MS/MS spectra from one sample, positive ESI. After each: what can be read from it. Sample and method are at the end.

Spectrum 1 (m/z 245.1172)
71.028|1  86.097|6  129.070|2  172.088|100 [C12H12O+•]  173.092|4  182.155|2  185.096|27 [C13H13O+ (C2H4O2 lost)]  199.112|4 [C14H15O+ (CH2O2 lost)]  227.106|2  230.094|10  245.117|44 [precursor]
Result: Composition C15H17O3+; not identified further. Observed at 169 s.

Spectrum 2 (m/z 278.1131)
77.059|2  79.929|2  80.948|3  94.899|2  98.134|2  152.148|2  161.056|2  186.102|3  187.100|2  198.102|9 [C12H12N3+ (CH4O4 lost)]  216.113|100 [C12H14N3O+ (CH2O3 lost)]  217.117|9  242.091|22  260.103|22 [C13H14N3O3+ (H2O lost)]  278.113|12 [precursor]
Result: Ion C13H16N3O4+, likely [M+H]+ of C13H15N3O4; structure open. Observed at 137 s.

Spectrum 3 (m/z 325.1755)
64.919|2  80.949|2  84.081|45 [C5H10N+]  101.059|6 [C5H9O2+]  112.076|66 [C6H10NO+]  130.086|100 [C6H12NO2+ (C10H13NO3 lost)]  140.071|56 [C7H10NO2+ (C9H15NO3 lost)]  181.097|12 [C9H13N2O2+ (C7H12O3 lost)]  191.801|4  307.164|15 [C16H23N2O4+ (H2O lost)]  325.175|31 [precursor]
Result: Ion formula probably C16H25N2O5+. Observed at 146 s.

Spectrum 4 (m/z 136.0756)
53.039|3 [C4H5+ (C4H5NO lost)]  54.911|2  67.055|2 [C5H7+ (C3H3NO lost)]  79.054|4 [C6H7+ (C2H3NO lost)]  81.070|5 [C6H9+ (C2HNO lost)]  91.054|19 [C7H7+ (CH3NO lost)]  93.070|12 [C7H9+ (HNCO lost)]  108.081|3 [C7H10N+ (CO lost)]  121.088|3  126.055|7  136.076|100 [precursor]
Result: Composition C8H10NO+; not identified further. Observed at 168 s.

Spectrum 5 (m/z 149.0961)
55.018|12 [C3H3O+ (C7H10 lost)]  71.930|3  72.938|3  79.054|25 [C6H7+ (C4H6O lost)]  89.940|15  90.903|3  91.054|5 [C7H7+ (C3H6O lost)]  93.070|39 [C7H9+ (C3H4O lost)]  105.070|17 [C8H9+ (C2H4O lost)]  107.086|31 [C8H11+ (C2H2O lost)]  107.950|13  121.029|3  121.065|2 [C8H9O+ (C2H4 lost)]  121.101|13 [C9H13+ (CO lost)]  125.961|11  130.966|13  131.085|11 [C10H11+ (H2O lost)]  149.096|100 [precursor]
Result: Composition C10H13O+; not identified further. Observed at 153 s.

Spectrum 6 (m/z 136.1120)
70.942|3  76.933|3  79.054|3 [C6H7+ (C3H7N lost)]  91.054|10 [C7H7+ (C2H7N lost)]  91.913|3  93.070|3 [C7H9+ (C2H5N lost)]  121.088|5 [C8H11N+•]  128.009|2  136.112|100 [precursor]
Result: Composition C9H14N+; not identified further. Observed at 132 s.

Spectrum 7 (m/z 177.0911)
79.054|7 [C6H7+ (C5H6O2 lost)]  83.049|5 [C5H7O+ (C6H6O lost)]  88.022|10  91.054|16 [C7H7+ (C4H6O2 lost)]  93.070|7 [C7H9+ (C4H4O2 lost)]  95.049|8 [C6H7O+ (C5H6O lost)]  107.086|5 [C8H11+ (C3H2O2 lost)]  117.070|35 [C9H9+ (C2H4O2 lost)]  119.049|20 [C8H7O+ (C3H6O lost)]  121.064|5 [C8H9O+ (C3H4O lost)]  125.961|4  131.086|46 [C10H11+ (CH2O2 lost)]  133.065|6 [C9H9O+ (C2H4O lost)]  135.081|8 [C9H11O+ (C2H2O lost)]  149.096|56 [C10H13O+ (CO lost)]  154.970|4  159.081|38 [C11H11O+ (H2O lost)]  177.091|100 [precursor]
Result: Ion C11H13O2+, likely [M+H]+ of C11H12O2; structure open. Observed at 155 s.
Structure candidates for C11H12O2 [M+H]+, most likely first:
- 0.06 tetracyclo[6.3.0.02,6.05,9]undecane-3,11-dione, O=C1CC2C3CC(=O)C4C3CC2C14
- 0.04 2,3a,5,6,7,7a-hexahydro-1H-cyclopenta[a]pentalene-3,4-dione, O=C1CCC2=C1C1C(=O)CCC1C2
- 0.90 something else

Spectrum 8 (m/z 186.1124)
55.055|5 [C4H7+ (C5H9NO3 lost)]  69.034|2  83.049|1  83.086|13 [C6H11+ (C3H5NO3 lost)]  84.960|2  88.022|2  98.096|2  126.091|100 [C7H12NO+ (C2H4O2 lost)]  127.095|4  168.102|2  186.113|31 [precursor]
Result: Composition C9H16NO3+; not identified further. Observed at 161 s.

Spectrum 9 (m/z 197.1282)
67.055|14 [C5H7+ (C5H10N2O2 lost)]  68.886|3  72.937|13  73.957|2  81.070|3  91.054|3  109.101|20 [C8H13+ (C2H4N2O2 lost)]  113.964|45  114.965|5  115.964|15  123.994|2  131.974|25  137.060|3  137.096|100 [C9H13O+ (CH4N2O lost)]  152.106|3  154.122|28 [C9H16NO+ (HNCO lost)]  179.107|3  197.129|19 [precursor]
Result: Composition C10H17N2O2+; not identified further. Observed at 159 s.

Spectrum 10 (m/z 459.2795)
50.998|1  58.979|1  63.085|1  72.081|3  74.020|1  86.097|6  87.044|9 [C4H7O2+]  89.060|100 [C4H9O2+ (piece *CCOCCO)]  90.063|1  107.071|3  133.086|55 [C6H13O3+ (piece *CCOCCOCCO)]  171.149|2  177.113|11 [C8H17O4+ (piece *CCOCCOCCOCCO)]  427.254|1
Result: Best structure, with high confidence: decaethylene glycol, OCCOCCOCCOCCOCCOCCOCCOCCOCCOCCO (C20H42O11, [M+H]+). Class: Organooxygen compounds. Observed at 164 s.
Structure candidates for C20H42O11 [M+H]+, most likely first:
- 0.91 decaethylene glycol, OCCOCCOCCOCCOCCOCCOCCOCCOCCOCCO
- 0.09 something else

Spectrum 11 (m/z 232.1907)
55.055|11 [C4H7+ (C8H19NO3 lost)]  71.985|5  72.081|32 [C4H10N+ (C8H16O3 lost)]  76.933|4  83.050|5 [C5H7O+ (C7H19NO2 lost)]  84.081|13 [C5H10N+ (C7H16O3 lost)]  84.960|10  88.075|7 [C4H10NO+ (C8H16O2 lost)]  101.060|19 [C5H9O2+ (C7H17NO lost)]  112.076|45 [C6H10NO+ (C6H16O2 lost)]  114.128|10 [C7H16N+ (C5H10O3 lost)]  158.928|7  176.939|7  196.169|21 [C12H22NO+ (2 H2O lost)]  204.933|7  214.181|40 [C12H24NO2+ (H2O lost)]  232.190|100 [precursor]
Result: Ion C12H26NO3+, likely [M+H]+ of C12H25NO3; structure open. Observed at 160 s.

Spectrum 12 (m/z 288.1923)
58.987|5  72.081|35 [C4H10N+]  86.097|37 [C5H12N+]  90.977|51  129.102|100 [C6H13N2O+ (C7H13NO3 lost)]  132.102|10 [C6H14NO2+ (C7H12N2O2 lost)]  157.098|11 [C7H13N2O2+ (C6H13NO2 lost)]  197.885|6  220.934|9  253.191|7
Result: Ion C13H26N3O4+, likely [M+H]+ of C13H25N3O4; structure open. Class: Carboxylic acids and derivatives. Observed at 127 s.
Structure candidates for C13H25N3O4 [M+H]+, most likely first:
- 0.32 Gly-Val-Leu, CC(C)CC(NC(=O)C(NC(=O)CN)C(C)C)C(=O)O
- 0.07 Gly-Val-Ile, CCC(C)C(NC(=O)C(NC(=O)CN)C(C)C)C(=O)O
- 0.61 something else

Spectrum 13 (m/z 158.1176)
55.055|7 [C4H7+ (C4H9NO2 lost)]  55.935|3  57.034|3 [C3H5O+ (C5H11NO lost)]  69.070|15 [C5H9+ (C3H7NO2 lost)]  70.065|2  83.086|1  95.086|4 [C7H11+ (CH5NO2 lost)]  97.065|49 [C6H9O+ (C2H7NO lost)]  97.101|11 [C7H13+ (CH3NO2 lost)]  98.068|1  106.992|2  111.968|1  117.960|6  125.002|3  128.951|2  135.945|1  140.107|4 [C8H14NO+ (H2O lost)]  158.118|100 [precursor]
Result: Composition C8H16NO2+; not identified further. Observed at 122 s.

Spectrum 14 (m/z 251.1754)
52.961|6  71.086|8 [C5H11+ (C9H12N2O2 lost)]  84.960|6  120.082|8 [C8H10N+ (C6H13NO2 lost)]  135.092|35 [C8H11N2+ (C6H12O2 lost)]  163.087|31 [C9H11N2O+ (C5H12O lost)]  181.098|23 [C9H13N2O2+ (C5H10 lost)]  204.934|8  232.928|24  247.887|6  251.175|100 [precursor]
Result: Ion C14H23N2O2+, likely [M+H]+ of C14H22N2O2; structure open. Class: Benzene and substituted derivatives. Observed at 128 s.

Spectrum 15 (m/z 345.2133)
57.023|6  72.081|57 [C4H10N+]  83.039|6  86.097|30 [C5H12N+]  108.893|7  127.087|13 [C6H11N2O+]  141.102|9 [C7H13N2O+]  169.097|12 [C8H13N2O2+ (C7H16N2O3 lost)]  180.790|6  186.124|100 [C8H16N3O2+ (C7H13NO3 lost)]  214.119|14 [C9H16N3O3+ (C6H13NO2 lost)]  276.118|8  300.925|8
Result: Ion C15H29N4O5+, likely [M+H]+ of C15H28N4O5; structure open. Observed at 124 s.
Structure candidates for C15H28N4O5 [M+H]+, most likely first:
- 0.11 Asn-Val-Ile, CCC(C)C(NC(=O)C(NC(=O)C(N)CC(N)=O)C(C)C)C(=O)O
- 0.05 Asn-Val-Leu, CC(C)CC(NC(=O)C(NC(=O)C(N)CC(N)=O)C(C)C)C(=O)O
- 0.84 something else

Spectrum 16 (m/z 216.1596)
53.050|5  55.055|12 [C4H7+ (C7H15NO3 lost)]  83.086|38 [C6H11+ (C5H11NO3 lost)]  95.086|12 [C7H11+ (C4H11NO3 lost)]  116.112|6  126.091|54 [C7H12NO+ (C4H10O2 lost)]  151.937|7  152.144|10 [C10H18N+ (CH2O2 + H2O lost)]  157.026|11  180.138|100 [C11H18NO+ (2 H2O lost)]  216.160|97 [precursor]
Result: Composition C11H22NO3+; not identified further. Observed at 160 s.

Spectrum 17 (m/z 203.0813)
70.065|6  92.075|5  112.112|5  112.924|5  130.066|10 [C9H8N+ (C2H3NO2 lost)]  157.076|93 [C10H9N2+ (CH2O2 lost)]  179.152|5  203.082|100 [precursor]
Result: Ion C11H11N2O2+, likely [M+H]+ of C11H10N2O2; structure open. Observed at 121 s.

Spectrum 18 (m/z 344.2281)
72.081|23  81.868|3  84.081|3  86.096|6  89.060|100 [C4H9O2+]  133.086|66 [C6H13O3+]  171.205|3  177.112|14 [C8H17O4+ (C6H17NO4 lost)]  263.083|4  327.201|18 [C14H31O8+ (NH3 lost)]
Result: Composition C14H34NO8+; not identified further. Class: Organooxygen compounds. Observed at 133 s.

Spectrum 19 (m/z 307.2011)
78.894|3  82.070|3  83.086|6 [C6H11+]  86.097|4  122.096|27 [C8H12N+ (C9H15NO3 lost)]  126.092|6 [C7H12NO+ (C10H15NO2 lost)]  140.144|3  164.107|6 [C10H14NO+ (C7H13NO2 lost)]  168.064|3  182.118|100 [C10H16NO2+ (C7H11NO lost)]  247.180|16 [C15H23N2O+ (C2H4O2 lost)]  307.200|12 [precursor]
Result: Ion formula probably C17H27N2O3+. Observed at 128 s.

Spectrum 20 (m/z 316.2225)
62.923|2  64.942|2  86.097|100 [C5H12N+]  91.912|3  132.102|5 [C6H14NO2+ (C9H16N2O2 lost)]  157.134|31 [C8H17N2O+ (C7H13NO3 lost)]  185.129|36 [C9H17N2O2+ (C6H13NO2 lost)]  203.139|7 [C9H19N2O3+ (C6H11NO lost)]
Result: Ion C15H30N3O4+, likely [M+H]+ of C15H29N3O4; structure open. Observed at 163 s.
Structure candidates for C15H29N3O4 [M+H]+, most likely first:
- 0.13 Leu-Ala-Leu, CC(C)CC(N)C(=O)NC(C)C(=O)NC(CC(C)C)C(=O)O
- 0.87 something else

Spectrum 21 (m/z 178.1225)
58.066|21 [C3H8N+ (C8H8O lost)]  88.022|11  91.054|12 [C7H7+ (C4H9NO lost)]  113.964|6  119.049|56 [C8H7O+ (C3H9N lost)]  131.974|22  155.975|21  159.969|5  178.123|100 [precursor]
Result: Composition C11H16NO+; not identified further. Observed at 106 s.
Structure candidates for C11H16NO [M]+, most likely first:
- 0.29 (2-formylphenyl)methyl-trimethylazanium, C[N+](C)(C)Cc1ccccc1C=O
- 0.23 (3-formylphenyl)methyl-trimethylazanium, C[N+](C)(C)Cc1cccc(C=O)c1
- 0.12 trimethyl(phenacyl)azanium, C[N+](C)(C)CC(=O)c1ccccc1
- 0.04 (4-formylphenyl)methyl-trimethylazanium, C[N+](C)(C)Cc1ccc(C=O)cc1
- 0.32 something else

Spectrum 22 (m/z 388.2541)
87.044|4 [C4H7O2+]  89.060|100 [C4H9O2+ (piece *CCOCCO)]  90.063|2  107.070|2  133.086|59 [C6H13O3+ (piece *CCOCCOCCO)]  134.090|2  177.112|17 [C8H17O4+ (piece *CCOCCOCCOCCO)]  221.138|1  283.175|2  327.203|2  371.228|18 [C16H35O9+ (NH3 lost)]  372.231|2
Result: Best structure, with high confidence: Octaethylene glycol, OCCOCCOCCOCCOCCOCCOCCOCCO (C16H34O9, [M+NH4]+). Class: Organooxygen compounds. Observed at 147 s.
Structure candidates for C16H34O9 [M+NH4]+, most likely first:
- 0.91 Octaethylene glycol, OCCOCCOCCOCCOCCOCCOCCOCCO
- 0.09 something else

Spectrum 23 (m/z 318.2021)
50.020|3  72.081|21 [C4H10N+]  79.880|4  86.096|4 [C5H12N+]  87.055|5 [C3H7N2O+]  114.091|13 [C6H12NO+]  132.102|5 [C6H14NO2+ (C8H14N2O3 lost)]  159.113|100 [C7H15N2O2+ (C7H13NO3 lost)]  187.108|19 [C8H15N2O3+ (C6H13NO2 lost)]
Result: Ion C14H28N3O5+, likely [M+H]+ of C14H27N3O5; structure open. Class: Carboxylic acids and derivatives. Observed at 125 s.
Structure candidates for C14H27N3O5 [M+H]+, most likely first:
- 0.15 Ser-Val-Leu, CC(C)CC(NC(=O)C(NC(=O)C(N)CO)C(C)C)C(=O)O
- 0.12 Ser-Val-Ile, CCC(C)C(NC(=O)C(NC(=O)C(N)CO)C(C)C)C(=O)O
- 0.73 something else

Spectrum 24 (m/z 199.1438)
72.081|100 [C4H10N+ (C6H9NO2 lost)]  72.984|3  74.097|57 [C4H12N+ (C6H7NO2 lost)]  88.969|3  93.070|3  100.076|16 [C5H10NO+ (C5H9NO lost)]  115.923|2  117.960|3  125.002|4  125.069|2  128.951|6  158.961|5  171.149|11 [C9H19N2O+ (CO lost)]  178.151|3
Result: Composition C10H19N2O2+; not identified further. Observed at 153 s.
Structure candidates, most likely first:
- 0.18 3,6-Diisopropylpiperazine-2,5-dione, CC(C)C1NC(=O)C(C(C)C)NC1=O as [M+H]+
- 0.04 3-propan-2-yl-6-propylpiperazine-2,5-dione, CCCC1NC(=O)C(C(C)C)NC1=O as [M+H]+
- 0.04 Valylvaline, CC(C)C(N)C(=O)NC(C(=O)O)C(C)C as [M+H-H2O]+
- 0.74 something else

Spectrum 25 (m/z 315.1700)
55.055|32 [C4H7+]  61.924|5  83.049|8 [C5H7O+]  86.097|7 [C5H12N+]  101.060|37 [C5H9O2+]  107.050|5 [C7H7O+]  109.076|5 [C6H9N2+]  110.967|6  119.087|6  123.044|10 [C7H7O2+ (C11H16N2O lost)]  169.118|5  192.900|6  215.118|76 [C13H15N2O+ (C5H8O2 lost)]  226.136|6  315.170|100 [precursor]
Result: Ion formula probably C18H23N2O3+. Observed at 145 s.

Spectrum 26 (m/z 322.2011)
55.055|7 [C4H7+]  101.060|17 [C5H9O2+]  122.099|3  138.092|3 [C8H12NO+ (C10H16O3 lost)]  196.099|4  204.138|30 [C13H18NO+ (C5H10O3 lost)]  222.149|21 [C13H20NO2+ (C5H8O2 lost)]  225.031|3  322.201|100 [precursor]
Result: Composition C18H28NO4+; not identified further. Observed at 168 s.

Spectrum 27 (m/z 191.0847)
72.045|20 [C3H6NO+ (C4H9NOS lost)]  78.037|8 [C2H8NS+ (C5H7NO2 lost)]  102.037|14 [C4H8NS+ (C3H7NO2 lost)]  103.021|62 [C4H7OS+ (C3H8N2O lost)]  114.037|18 [C5H8NS+ (C2H7NO2 lost)]  114.055|100 [C5H8NO2+ (C2H7NS lost)]  116.966|4  120.048|55 [C4H10NOS+ (C3H5NO lost)]  131.064|20 [C5H11N2S+ (C2H4O2 lost)]  132.048|19 [C5H10NOS+ (C2H5NO lost)]  139.982|5  145.101|12  146.060|6  149.075|46 [C5H13N2OS+ (C2H2O lost)]  167.950|4  167.977|8  174.058|7 [C7H12NO2S+ (NH3 lost)]  191.085|43 [precursor]
Result: Ion C7H15N2O2S+, likely [M+H]+ of C7H14N2O2S; structure open. Class: Carboxylic acids and derivatives. Observed at 148 s.
Structure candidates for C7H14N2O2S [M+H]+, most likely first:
- 0.38 S-[2-(3-aminopropanoylamino)ethyl] ethanethioate, CC(=O)SCCNC(=O)CCN
- 0.04 CC(=O)NCCC(=O)SCCN (in silico)
- 0.58 something else

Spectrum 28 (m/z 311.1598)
52.950|1  83.050|3 [C5H7O+]  101.060|3 [C5H9O2+]  104.102|2  111.056|2 [C5H7N2O+]  193.098|11 [C10H13N2O2+ (C5H10O3 lost)]  211.108|12 [C10H15N2O3+ (C5H8O2 lost)]  293.151|3 [C15H21N2O4+ (H2O lost)]  311.160|100 [precursor]
Result: Ion formula probably C15H23N2O5+. Observed at 137 s.
Structure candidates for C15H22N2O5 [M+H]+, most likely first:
- 0.31 5-[[3-(4-carboxybutoxy)-2-pyridinyl]amino]pentanoic acid, O=C(O)CCCCNc1ncccc1OCCCCC(=O)O
- 0.03 O=C(O)CCCCN(CCCCC(=O)O)c1ncccc1O (in silico)
- 0.66 something else

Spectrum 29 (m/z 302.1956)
55.055|6 [C4H7+]  59.054|4  60.888|3  65.039|3 [C5H5+]  83.049|5 [C5H7O+]  86.096|16 [C5H12N+]  100.075|8 [C5H10NO+]  101.060|19 [C5H9O2+]  112.076|56 [C6H10NO+ (C9H18O4 lost)]  140.071|45 [C7H10NO2+ (C8H18O3 lost)]  143.117|8  166.122|7 [C10H16NO+ (C5H12O4 lost)]  184.134|16 [C10H18NO2+ (C5H10O3 lost)]  237.909|5  242.230|5  266.176|34 [C15H24NO3+ (2 H2O lost)]  302.196|100 [precursor]
Result: Ion C15H28NO5+, likely [M+H]+ of C15H27NO5; structure open. Observed at 158 s.

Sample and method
Organism or sample type: Rattus norvegicus
MS platform: Q Exactive
Preparation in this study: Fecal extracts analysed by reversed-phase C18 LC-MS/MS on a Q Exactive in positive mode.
Treatment: control diet
Material: feces
Setting: chronic disruption of rhythms
Dataset: ONR Primary - Rat - fecal
Repository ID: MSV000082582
